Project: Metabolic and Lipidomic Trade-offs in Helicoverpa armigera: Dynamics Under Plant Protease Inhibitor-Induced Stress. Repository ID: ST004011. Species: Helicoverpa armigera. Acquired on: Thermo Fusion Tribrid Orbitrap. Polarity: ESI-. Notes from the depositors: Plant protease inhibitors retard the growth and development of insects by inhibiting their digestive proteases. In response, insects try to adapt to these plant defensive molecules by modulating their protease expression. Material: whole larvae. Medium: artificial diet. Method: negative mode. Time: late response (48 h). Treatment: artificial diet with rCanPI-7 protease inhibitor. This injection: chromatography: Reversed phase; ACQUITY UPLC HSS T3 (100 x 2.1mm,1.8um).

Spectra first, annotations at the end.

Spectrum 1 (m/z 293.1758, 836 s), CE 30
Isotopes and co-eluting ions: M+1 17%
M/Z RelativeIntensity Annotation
89.0241 2
192.1156 5
218.0946 1
220.1469 49 C14H20O2-•
221.1547 100 C14H21O2- (loss of C3H4O2)
236.1055 66 C13H16O4-•
Spectrum 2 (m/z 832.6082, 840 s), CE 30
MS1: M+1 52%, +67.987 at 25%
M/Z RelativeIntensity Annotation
89.9268 8
168.0430 18 C4H11NO4P-
178.1867 7
204.1544 7
245.7693 7
279.2336 8 C18H31O2-
281.2490 100 C18H33O2-
283.2644 44 C18H35O2-
772.6438 62
Spectrum 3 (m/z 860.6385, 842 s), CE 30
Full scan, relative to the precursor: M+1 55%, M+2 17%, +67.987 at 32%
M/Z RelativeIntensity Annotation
274.9214 4
281.2488 100 C18H33O2-
283.2640 6 C18H35O2-
311.2959 41 C20H39O2-
406.3380 4
510.7273 4
576.7007 4
584.8995 5
602.2315 4
Spectrum 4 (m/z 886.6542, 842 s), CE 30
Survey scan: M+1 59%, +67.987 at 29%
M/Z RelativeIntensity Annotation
97.9912 3
127.1545 3
151.1748 3
166.1208 3
279.2332 100 C18H31O2-
339.3271 29 C22H43O2-
564.4048 4 C29H59NO7P-
883.0465 4
Spectrum 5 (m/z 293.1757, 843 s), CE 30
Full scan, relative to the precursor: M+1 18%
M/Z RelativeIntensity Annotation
89.0243 3
192.1154 4
218.0948 2
220.1469 43 C14H20O2-•
221.1547 100 C14H21O2- (loss of C3H4O2)
236.1054 67 C13H16O4-•
293.1788 2 C17H25O4- precursor
Spectrum 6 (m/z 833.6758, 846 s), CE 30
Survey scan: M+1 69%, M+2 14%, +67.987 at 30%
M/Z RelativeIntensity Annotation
77.1028 8
78.0459 8
126.1014 8
165.0166 12
168.0427 38 C4H11NO4P-
281.2486 25 C18H33O2-
282.2521 19
406.2558 12
524.7316 10
728.9819 10
773.6551 100 C44H90N2O6P- (loss of C2H4O2)
Spectrum 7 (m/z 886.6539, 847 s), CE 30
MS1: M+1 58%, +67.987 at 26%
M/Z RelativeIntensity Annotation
195.1483 4
279.2329 100 C18H31O2-
281.2490 5 C18H33O2-
310.2596 4
339.3266 37 C22H43O2-
360.8798 5
466.7437 4
537.2483 5
553.9363 5
564.4023 6 C29H59NO7P-
706.7952 4
826.6371 10 C47H89NO8P- (loss of C2H4O2)
Spectrum 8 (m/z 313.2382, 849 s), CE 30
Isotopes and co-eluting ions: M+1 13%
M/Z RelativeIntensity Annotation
75.0085 27 C2H3O3-
183.1387 40 C11H19O2-
201.1132 53 C10H17O4-
255.2330 43 C16H31O2- (loss of C2H2O2)
291.2131 15
313.2388 100 C18H33O4- precursor
Spectrum 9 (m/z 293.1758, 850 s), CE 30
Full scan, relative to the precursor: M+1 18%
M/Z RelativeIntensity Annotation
89.0241 2
192.1156 4
218.0947 2
220.1470 44 C14H20O2-•
221.1548 100 C14H21O2- (loss of C3H4O2)
236.1055 63 C13H16O4-•
Spectrum 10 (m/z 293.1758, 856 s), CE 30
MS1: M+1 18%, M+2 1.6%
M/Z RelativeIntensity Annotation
89.0242 2
192.1156 5
218.0949 1
220.1470 44 C14H20O2-•
221.1548 100 C14H21O2- (loss of C3H4O2)
236.1055 63 C13H16O4-•
Spectrum 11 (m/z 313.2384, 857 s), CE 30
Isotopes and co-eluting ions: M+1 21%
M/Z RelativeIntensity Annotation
75.0087 29 C2H3O3-
129.0920 32 C7H13O2-
183.1395 39 C11H19O2-
201.1136 48 C10H17O4-
203.0590 19
255.2336 35 C16H31O2- (loss of C2H2O2)
293.8812 18
295.2290 20 C18H31O3- (loss of H2O)
313.2383 100 C18H33O4- precursor
Spectrum 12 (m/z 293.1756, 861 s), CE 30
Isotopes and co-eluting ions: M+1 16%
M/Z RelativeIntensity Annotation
89.0240 2
192.1159 5
193.1592 1
218.0949 2
220.1469 44 C14H20O2-•
221.1547 100 C14H21O2- (loss of C3H4O2)
236.1055 67 C13H16O4-•
Spectrum 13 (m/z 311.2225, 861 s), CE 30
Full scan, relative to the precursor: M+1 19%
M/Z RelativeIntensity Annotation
139.1125 27 C9H15O-
146.9610 26
149.0968 36 C10H13O-
171.1027 51 C9H15O3-
174.9558 27
199.7834 17
293.2122 74 C18H29O3- (loss of H2O)
294.1263 19
302.2072 20
311.2221 100 C18H31O4- precursor
Spectrum 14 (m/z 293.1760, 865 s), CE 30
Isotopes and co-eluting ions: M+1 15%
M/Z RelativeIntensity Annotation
89.0239 2
192.1157 6
193.1595 1
218.0947 2
220.1469 46 C14H20O2-•
221.1548 100 C14H21O2- (loss of C3H4O2)
236.1055 61 C13H16O4-•
293.1786 1 C17H25O4- precursor
Spectrum 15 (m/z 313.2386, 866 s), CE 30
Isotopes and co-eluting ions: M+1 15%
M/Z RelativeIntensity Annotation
75.0085 36 C2H3O3-
129.0919 36 C7H13O2-
183.1389 66 C11H19O2-
201.1129 64 C10H17O4-
255.2332 51 C16H31O2- (loss of C2H2O2)
313.2384 100 C18H33O4- precursor
Spectrum 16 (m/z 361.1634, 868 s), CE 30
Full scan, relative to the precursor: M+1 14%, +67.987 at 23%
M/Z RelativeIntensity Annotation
79.9826 13
97.9591 14
105.0539 13
219.7612 15
221.1545 95 C14H21O2-
236.1055 100 C13H16O4-•
Spectrum 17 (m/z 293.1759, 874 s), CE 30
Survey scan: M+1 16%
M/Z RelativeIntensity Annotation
113.0972 1
192.1156 6
218.0950 2
220.1470 41 C14H20O2-•
221.1548 100 C14H21O2- (loss of C3H4O2)
236.1055 60 C13H16O4-•
293.1783 2 C17H25O4- precursor
Spectrum 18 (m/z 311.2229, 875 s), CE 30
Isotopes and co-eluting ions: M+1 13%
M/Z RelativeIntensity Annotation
102.8483 23
137.8562 21
149.0965 27 C10H13O-
171.1022 59 C9H15O3-
209.9838 21
211.1336 33 C12H19O3-
287.1166 23
293.2119 83 C18H29O3- (loss of H2O)
302.7290 22
311.2223 100 C18H31O4- precursor
Spectrum 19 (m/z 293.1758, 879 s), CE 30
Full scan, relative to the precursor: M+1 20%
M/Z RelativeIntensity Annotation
169.1376 2
192.1152 5
220.1469 44 C14H20O2-•
221.1548 100 C14H21O2- (loss of C3H4O2)
236.1054 56 C13H16O4-•
260.2633 2
Spectrum 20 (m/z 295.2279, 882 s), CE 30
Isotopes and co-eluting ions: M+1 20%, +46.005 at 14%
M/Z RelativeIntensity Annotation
87.1182 2 C6H15-
99.8855 2
130.9834 6
142.9579 2
148.8307 6
148.8369 3
155.1438 2 C10H19O-
158.9783 7
171.1027 9 C9H15O3-
194.0946 2
195.1386 7 C12H19O2-
211.1086 2
212.1262 2
221.1538 6 C14H21O2- (loss of C4H10O)
222.1545 6
223.1611 12
237.1087 4
238.1112 8
251.2023 2 C16H27O2- (loss of C2H4O)
251.2377 5 C17H31O- (loss of CO2)
277.2175 23 C18H29O2- (loss of H2O)
295.2278 100 C18H31O3- precursor
Spectrum 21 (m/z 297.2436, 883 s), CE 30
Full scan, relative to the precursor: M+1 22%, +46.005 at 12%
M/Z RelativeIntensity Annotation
78.9401 3
127.9464 3
148.8234 5
148.8339 15
171.1024 7 C9H15O3-
183.1392 5 C11H19O2-
201.9867 4
253.2540 7 C17H33O- (loss of CO2)
269.9226 3
279.2334 18 C18H31O2- (loss of H2O)
297.2436 100 C18H33O3- precursor
Spectrum 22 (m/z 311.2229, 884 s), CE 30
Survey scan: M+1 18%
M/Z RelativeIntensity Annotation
92.0963 9
113.0968 9 C7H13O-
125.0966 10 C8H13O-
139.1124 21 C9H15O-
146.9608 10
149.0972 20 C10H13O-
171.1027 55 C9H15O3-
174.9559 32
179.1443 11 C12H19O-
183.1398 11 C11H19O2-
185.1173 9 C10H17O3-
197.1187 13 C11H17O3-
211.1338 31 C12H19O3-
249.2223 14 C17H29O- (loss of CH2O3)
269.9585 10
293.2124 72 C18H29O3- (loss of H2O)
311.2225 100 C18H31O4- precursor
Spectrum 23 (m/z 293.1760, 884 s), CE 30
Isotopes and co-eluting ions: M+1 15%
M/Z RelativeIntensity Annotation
89.0242 1
113.0969 1
192.1158 5
193.1600 1
218.0947 1
220.1469 48 C14H20O2-•
221.1548 100 C14H21O2- (loss of C3H4O2)
236.1055 59 C13H16O4-•
293.1782 1 C17H25O4- precursor
Spectrum 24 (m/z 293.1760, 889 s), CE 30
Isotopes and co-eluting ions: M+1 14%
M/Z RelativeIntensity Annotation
89.0242 2
192.1152 5
218.0940 2
220.1470 43 C14H20O2-•
221.1548 100 C14H21O2- (loss of C3H4O2)
236.1055 59 C13H16O4-•
265.2272 1
293.1771 1 C17H25O4- precursor
Spectrum 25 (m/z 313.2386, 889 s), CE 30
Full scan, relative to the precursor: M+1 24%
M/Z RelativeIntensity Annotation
75.0084 37 C2H3O3-
84.9861 13
84.9889 14
134.0824 12
135.8463 11
171.1026 18 C9H15O3-
183.1387 38 C11H19O2-
201.1132 51 C10H17O4-
246.8902 12
255.2327 26 C16H31O2- (loss of C2H2O2)
277.2156 13 C18H29O2- (loss of 2 H2O)
313.2379 100 C18H33O4- precursor

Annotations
1 (293.1758): Likely formula C17H26O4 ([M-H]-, ion C17H25O4-).
Chance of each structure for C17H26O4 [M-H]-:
- 36% CC(C)(C)C1=CC(O)(CCC(=O)O)C=C(C(C)(C)C)C1=O
- 4% CCOC(=O)C1=CC(O)(C(C)(C)C)C(=O)C(C(C)(C)C)=C1
- 4% (3,5-ditert-butyl-4-hydroxyphenyl) 3-hydroxypropanoate, CC(C)(C)c1cc(OC(=O)CCO)cc(C(C)(C)C)c1O
- 56% none of these
2 (832.6082): [M+HCOO]- of PC 36:1, C44H86NO8P.
3 (860.6385): Likely formula C46H90NO8P ([M+HCOO]-, ion C47H91NO10P-). Likely class: Glycerophospholipids.
4 (886.6542): Likely formula C48H92NO8P ([M+HCOO]-, ion C49H93NO10P-). Likely class: Glycerophospholipids.
5 (293.1757): Likely formula C17H26O4 ([M-H]-, ion C17H25O4-).
Chance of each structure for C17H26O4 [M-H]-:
- 36% CC(C)(C)C1=CC(O)(CCC(=O)O)C=C(C(C)(C)C)C1=O
- 4% CCOC(=O)C1=CC(O)(C(C)(C)C)C(=O)C(C(C)(C)C)=C1
- 4% (3,5-ditert-butyl-4-hydroxyphenyl) 3-hydroxypropanoate, CC(C)(C)c1cc(OC(=O)CCO)cc(C(C)(C)C)c1O
- 56% none of these
6 (833.6758): [M+HCOO]- of SM 40:0;O2, C45H93N2O6P (rule-based lipid annotation). Only the total of carbons and double bonds is known.
7 (886.6539): PC 18:2_22:0, C48H92NO8P, [M+HCOO]-; phosphatidylcholine by its class-specific fragments. Chain lengths come from the fragments; sn-positions and double-bond positions are open.
8 (313.2382): The ion is C18H33O4-. Likely class: Fatty Acyls.
9 (293.1758): Likely formula C17H26O4 ([M-H]-, ion C17H25O4-).
Chance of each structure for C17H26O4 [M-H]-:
- 36% CC(C)(C)C1=CC(O)(CCC(=O)O)C=C(C(C)(C)C)C1=O
- 4% CCOC(=O)C1=CC(O)(C(C)(C)C)C(=O)C(C(C)(C)C)=C1
- 4% (3,5-ditert-butyl-4-hydroxyphenyl) 3-hydroxypropanoate, CC(C)(C)c1cc(OC(=O)CCO)cc(C(C)(C)C)c1O
- 56% none of these
10 (293.1758): Likely formula C17H26O4 ([M-H]-, ion C17H25O4-).
Chance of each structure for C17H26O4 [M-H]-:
- 36% CC(C)(C)C1=CC(O)(CCC(=O)O)C=C(C(C)(C)C)C1=O
- 4% CCOC(=O)C1=CC(O)(C(C)(C)C)C(=O)C(C(C)(C)C)=C1
- 4% (3,5-ditert-butyl-4-hydroxyphenyl) 3-hydroxypropanoate, CC(C)(C)c1cc(OC(=O)CCO)cc(C(C)(C)C)c1O
- 56% none of these
11 (313.2384): The ion is C18H33O4-. Likely class: Fatty Acyls. May be an in-source fragment.
12 (293.1756): Likely formula C17H26O4 ([M-H]-, ion C17H25O4-).
Chance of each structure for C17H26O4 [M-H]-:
- 36% CC(C)(C)C1=CC(O)(CCC(=O)O)C=C(C(C)(C)C)C1=O
- 4% CCOC(=O)C1=CC(O)(C(C)(C)C)C(=O)C(C(C)(C)C)=C1
- 4% (3,5-ditert-butyl-4-hydroxyphenyl) 3-hydroxypropanoate, CC(C)(C)c1cc(OC(=O)CCO)cc(C(C)(C)C)c1O
- 56% none of these
13 (311.2225): The ion is C18H31O4-.
14 (293.1760): The ion is C17H25O4-.
15 (313.2386): The ion is C18H33O4-. Likely class: Fatty Acyls.
16 (361.1634): Likely formula C17H26O4 ([M-H+HCOONa]-, ion C18H26NaO6-). Another ion of the same compound would help confirm this.
17 (293.1759): The ion is C17H25O4-.
18 (311.2229): The ion is C18H31O4-. Likely class: Fatty Acyls.
19 (293.1758): Likely formula C17H26O4 ([M-H]-, ion C17H25O4-).
Chance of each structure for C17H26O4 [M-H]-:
- 36% CC(C)(C)C1=CC(O)(CCC(=O)O)C=C(C(C)(C)C)C1=O
- 4% CCOC(=O)C1=CC(O)(C(C)(C)C)C(=O)C(C(C)(C)C)=C1
- 4% (3,5-ditert-butyl-4-hydroxyphenyl) 3-hydroxypropanoate, CC(C)(C)c1cc(OC(=O)CCO)cc(C(C)(C)C)c1O
- 56% none of these
20 (295.2279): The ion is C18H31O3-. Likely class: Fatty Acyls.
21 (297.2436): The ion is C18H33O3-. Likely class: Fatty Acyls.
22 (311.2229): The ion is C18H31O4-. Likely class: Fatty Acyls.
23 (293.1760): Level 4: C17H25O4-.
24 (293.1760): Likely formula C17H26O4 ([M-H]-, ion C17H25O4-).
Chance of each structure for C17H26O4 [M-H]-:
- 36% CC(C)(C)C1=CC(O)(CCC(=O)O)C=C(C(C)(C)C)C1=O
- 4% CCOC(=O)C1=CC(O)(C(C)(C)C)C(=O)C(C(C)(C)C)=C1
- 4% (3,5-ditert-butyl-4-hydroxyphenyl) 3-hydroxypropanoate, CC(C)(C)c1cc(OC(=O)CCO)cc(C(C)(C)C)c1O
- 56% none of these
25 (313.2386): The ion is C18H33O4-. Likely class: Fatty Acyls.
